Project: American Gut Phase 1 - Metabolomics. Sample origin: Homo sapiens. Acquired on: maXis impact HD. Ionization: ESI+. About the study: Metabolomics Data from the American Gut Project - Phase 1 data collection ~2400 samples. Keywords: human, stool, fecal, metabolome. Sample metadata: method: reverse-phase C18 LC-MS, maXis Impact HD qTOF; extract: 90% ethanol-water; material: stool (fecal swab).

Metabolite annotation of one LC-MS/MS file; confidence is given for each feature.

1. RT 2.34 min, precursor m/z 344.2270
tall (>40%) | 327.201 [C14H31O8+ (loss of NH3)]
medium (10-40%) | 89.059 [C4H9O2+ (piece *CCOCCO)] 133.085 [C6H13O3+ (piece *CCOCCOCCO)] 177.111 328.204
short (<10%) | 344.227 [C14H34NO8+ (precursor)]
Annotation: C14H30O8, seen as [M+NH4]+; assigned to heptaethylene glycol, OCCOCCOCCOCCOCCOCCOCCO. Likely class: Organooxygen compounds.
Structure candidates for C14H30O8 [M+NH4]+, most likely first: 97% heptaethylene glycol, OCCOCCOCCOCCOCCOCCOCCO; 3% not listed

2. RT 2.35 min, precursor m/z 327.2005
tall (>40%) | 89.059 [C4H9O2+ (piece *CCOCCO)] 133.085 [C6H13O3+ (piece *CCOCCOCCO)] 327.201 [C14H31O8+ (precursor)]
medium (10-40%) | 177.111
short (<10%) | 107.069 134.088 221.138 [C10H21O5+ (piece *CCOCCOCCOCCOCCO)] 239.151 283.174 [C12H27O7+ (loss of C2H4O)]
Annotation: C14H30O8, seen as [M+H]+; assigned to heptaethylene glycol, OCCOCCOCCOCCOCCOCCOCCO. Likely class: Organooxygen compounds.
Structure candidates for C14H30O8 [M+H]+, most likely first: 96% heptaethylene glycol, OCCOCCOCCOCCOCCOCCOCCO; 4% not listed

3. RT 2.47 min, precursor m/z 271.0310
tall (>40%) | 156.010 [C6H6NO2S+ (piece *S(=O)(=O)c1ccc(N)cc1)] 271.031 [C9H11N4O2S2+ (precursor)]
medium (10-40%) | 92.049 [C6H6N+ (piece *c1ccc(N)cc1)] 108.043 [C6H6NO+ (loss of C3H5N3OS2)]
short (<10%) | 157.012
Annotation: C9H10N4O2S2, seen as [M+H]+. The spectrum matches sulfamethizole, c1cc(S(=O)(=O)Nc2nnc(C)s2)ccc1N (MSI level 2). Class: Benzenoids / Benzene and substituted derivatives.

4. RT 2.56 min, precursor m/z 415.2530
tall (>40%) | 89.059 [C4H9O2+ (piece *CCOCCO)] 133.084 177.110 415.254 [C18H39O10+ (precursor)]
short (<10%) | 134.087 175.096 [C8H15O4+] 221.137 [C10H21O5+ (piece *CCOCCOCCOCCOCCO)] 265.161 327.204 371.227 [C16H35O9+ (loss of C2H4O)]
Annotation: [M+H]+ of Nonaethylene glycol (C18H38O10); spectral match. OCCOCCOCCOCCOCCOCCOCCOCCOCCO. Compound class: Organic oxygen compounds / Organooxygen compounds.

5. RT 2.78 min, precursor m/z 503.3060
tall (>40%) | 89.059 [C4H9O2+ (piece *CCOCCO)] 133.085 [C6H13O3+ (piece *CCOCCOCCO)] 177.111 503.305 [C22H47O12+ (precursor)]
medium (10-40%) | 221.136
short (<10%) | 87.043 [C4H7O2+] 131.069 [C6H11O3+] 134.088 175.095 [C8H15O4+] 178.113 265.163 [C12H25O6+ (piece *CCOCCOCCOCCOCCOCCO)] 309.190 353.217 415.252 459.280
Annotation: undecaethylene glycol, C22H46O12, [M+H]+, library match (level 2). SMILES OCCOCCOCCOCCOCCOCCOCCOCCOCCOCCOCCO. Belongs to Organooxygen compounds.

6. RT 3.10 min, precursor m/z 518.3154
tall (>40%) | 87.043 [C4H7O2+] 501.289 [C22H45O12+ (loss of NH3)] 518.317 [C22H48NO12+ (precursor)]
medium (10-40%) | 89.059 [C4H9O2+] 133.085 [C6H13O3+] 502.291 503.307
short (<10%) | 92.055 103.036 156.073 177.112 233.068 236.108 237.163 [C18H21+] 245.069 247.798 257.135 263.153 303.101 307.180 313.029 375.143 391.341 458.267 466.758 497.204 499.272 511.747
Annotation: C22H48NO12+; most likely C22H44O12 as [M+NH4]+. No structure assigned.
Structure candidates for C22H44O12 [M+NH4]+, most likely first: 11% CC(=O)OCCOCCOCCOCCOCCOCCOCCOCCOCCOCCO (in silico); 8% COC(=O)CCOCCOCCOCCOCCOCCOCCOCCOCCOCCO; 81% not listed

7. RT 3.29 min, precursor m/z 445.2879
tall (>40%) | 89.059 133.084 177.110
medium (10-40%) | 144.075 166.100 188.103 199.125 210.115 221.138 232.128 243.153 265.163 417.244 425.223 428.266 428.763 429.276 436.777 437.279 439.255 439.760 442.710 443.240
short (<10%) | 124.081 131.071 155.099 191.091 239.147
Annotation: No confident match or formula.

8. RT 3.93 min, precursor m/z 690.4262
tall (>40%) | 215.127 [C11H19O4+] 690.430 [C31H64NO15+ (precursor)]
medium (10-40%) | 259.155 [C13H23O5+] 303.180 [C15H27O6+] 673.408
short (<10%) | 89.060 [C4H9O2+] 133.086 [C6H13O3+] 178.114 197.119 216.131 241.138 260.153 417.245 655.381 674.400
Annotation: C31H64NO15+; most likely C31H60O15 as [M+NH4]+. No structure assigned.
Structure candidates for C31H60O15 [M+NH4]+, most likely first: 19% O=C(O)CCCCCCCC(=O)OCCOCCOCCOCCOCCOCCOCCOCCOCCOCCOCCO (in silico); 81% not listed

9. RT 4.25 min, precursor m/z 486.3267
tall (>40%) | 143.106 [C8H15O2+]
medium (10-40%) | 469.299 [C22H45O10+ (loss of NH3)] 486.331 [C22H48NO10+ (precursor)]
short (<10%) | 89.058 135.103 144.107 319.213 470.298 [C21H44NO10+ (loss of CH4)] 483.223
Annotation: C22H48NO10+; most likely C22H44O10 as [M+NH4]+. No structure assigned.
Structure candidates for C22H44O10 [M+NH4]+, most likely first: 45% CCCCCC(=O)OCCOCCOCCOCCOCCOCCOCCOCCO; 55% not listed

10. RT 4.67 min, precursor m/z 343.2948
tall (>40%) | 240.231 [C15H30NO+ (loss of C4H9NO2)]
medium (10-40%) | 133.086 241.234 343.296 [C19H39N2O3+ (precursor)]
short (<10%) | 114.039 123.117 [C9H15+] 133.101 [C10H13+] 135.118 [C10H15+] 169.093 182.097 253.902 327.199 331.147 341.168 341.273
Annotation: The ion is C19H39N2O3+. Likely class: Carboxylic acids and derivatives.

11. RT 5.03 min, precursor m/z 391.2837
tall (>40%) | 309.257 [C23H33+ (loss of CH6O4)] 355.262 [C24H35O2+ (loss of 2 H2O)] 373.273 [C24H37O3+ (loss of H2O)]
medium (10-40%) | 145.100 199.147 [C15H19+ (loss of C9H20O4)] 310.260 337.251 [C24H33O+ (loss of 3 H2O)] 356.266 374.278 391.284 [C24H39O4+ (precursor)]
short (<10%) | 109.099 147.116 149.130 159.118 171.136 185.132 201.164 [C15H21+ (loss of C9H18O4)] 213.161 215.178 [C16H23+ (loss of C8H16O4)] 245.154 [C16H21O2+ (loss of C8H18O2)]
Annotation: [M+H]+ of C24H38O4. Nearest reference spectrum 12-Ketolithocholic acid, CC(CCC(=O)O)C1CCC2C3CCC4CC(O)CCC4(C)C3CC(=O)C12C; the fit is partial, so an isomer is as likely. Class: Lipids and lipid-like molecules > Steroids and steroid derivatives.

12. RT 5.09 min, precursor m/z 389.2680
tall (>40%) | 371.257 [C24H35O3+ (loss of H2O)] 373.272
medium (10-40%) | 145.100 [C11H13+] 147.116 [C11H15+] 309.258 [C23H33+ (loss of CH4O4)] 325.251 [C23H33O+ (loss of CH2O2 + H2O)] 337.254 353.251 355.265 372.264 [C24H36O3+•]
short (<10%) | 121.100 133.101 [C10H13+] 149.132 [C11H17+] 159.116 [C12H15+] 161.127 163.148 [C12H19+] 197.131 199.147 [C15H19+ (loss of C9H18O4)] 201.156 213.162 [C16H21+ (loss of C8H16O4)] 215.179 [C16H23+ (loss of C8H14O4)] 245.151 307.242 [C23H31+ (loss of CH6O4)] 319.247 326.253 335.234 374.280 389.266 [C24H37O4+ (precursor)]
Annotation: The ion is C24H37O4+. Likely class: Steroids and steroid derivatives.
Structure candidates for C24H36O4 [M+H]+, most likely first: 20% 3,12-Diketocholanic acid, CC(CCC(=O)O)C1CCC2C3CCC4CC(=O)CCC4(C)C3CC(=O)C12C; 80% not listed

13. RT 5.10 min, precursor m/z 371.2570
tall (>40%) | 147.117 [C11H15+] 325.251 [C23H33O+ (loss of CH2O2)] 353.240 371.255 [C24H35O3+ (precursor)]
medium (10-40%) | 107.085 [C8H11+] 145.096 148.057 148.117 149.094 165.120 183.115 185.132 [C14H17+ (loss of C10H18O3)] 197.137 211.146 213.162 [C16H21+ (loss of C8H14O3)] 217.161 237.149 [C14H21O3+ (loss of C10H14)] 307.225 [C19H31O3+ (loss of C5H4)] 309.251 326.251 333.129 355.256
short (<10%) | 133.100 [C10H13+] 144.100 159.120 169.101 [C13H13+] 239.170 247.940
Annotation: The ion is C24H35O3+.

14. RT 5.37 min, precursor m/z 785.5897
tall (>40%) | 357.277 [C24H37O2+]
medium (10-40%) | 355.260 [C24H35O2+] 358.282 373.272 [C24H37O3+] 663.296 783.341 785.601
short (<10%) | 89.056 135.114 175.151 195.138 [C12H19O2+] 243.209 [C18H27+] 247.173 269.208 321.250 337.268 356.268 359.282 375.292 376.294 423.211 431.242 [C25H35O6+] 449.257 467.262 [C25H39O8+] 559.237 723.308 761.436 762.440
Annotation: The ion is C48H81O8+.

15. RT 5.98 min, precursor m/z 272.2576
tall (>40%) | 230.247 [C14H32NO+ (loss of C2H2O)] 272.258 [C16H34NO2+ (precursor)]
medium (10-40%) | 254.248 [C16H32NO+ (loss of H2O)]
short (<10%) | 87.042 90.090 109.095 212.202 [C13H26NO+ (loss of C3H8O)] 231.253 255.247
Annotation: The ion is C16H34NO2+.
Structure candidates for C16H33NO2 [M+H]+, most likely first: 28% N-dodecyl-N-(2-hydroxyethyl)acetamide, CCCCCCCCCCCCN(CCO)C(C)=O; 72% not listed

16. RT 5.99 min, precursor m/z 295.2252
tall (>40%) | 277.216 [C18H29O2+ (loss of H2O)]
medium (10-40%) | 81.069 [C6H9+] 95.084 99.080 [C6H11O+ (loss of C12H20O2)] 109.101 [C8H13+ (loss of C10H18O3)] 121.100 [C9H13+ (loss of C9H18O3)] 179.142 [C12H19O+ (loss of C6H12O2)] 195.138 [C12H19O2+ (loss of C6H12O)] 278.219
short (<10%) | 79.053 [C6H7+] 83.085 [C6H11+] 107.081 111.082 119.083 123.115 133.100 [C10H13+ (loss of C8H18O3)] 135.115 149.125 151.111 [C10H15O+ (loss of C8H16O2)] 159.116 [C12H15+ (loss of C6H16O3)] 161.132 [C12H17+ (loss of C6H14O3)] 177.130 189.108 190.112 193.118 193.157 235.170 [C15H23O2+ (loss of C3H8O)] 259.204 [C18H27O+ (loss of 2 H2O)]
Annotation: Tentative: FA 18:3;O (C18H30O3, [M+H]+). Class: fatty acid.

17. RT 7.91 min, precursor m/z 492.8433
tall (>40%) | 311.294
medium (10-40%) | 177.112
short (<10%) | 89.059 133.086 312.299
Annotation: Not annotated.

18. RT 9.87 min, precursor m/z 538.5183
tall (>40%) | 264.270 520.509 [C34H66NO2+ (loss of H2O)]
medium (10-40%) | 87.044 [C4H7O2+] 101.071 252.272 256.269 265.274 281.294 282.277 [C18H36NO+] 283.277 299.308 479.324 521.513 521.544
short (<10%) | 127.968 282.236 284.296 [C18H38NO+] 327.832 421.364 479.696 495.004 502.488 510.911 511.339 522.502 529.360 536.469 536.611
Annotation: ceramide; Cer 18:1;O2/16:0; C34H67NO3; [M+H]+.
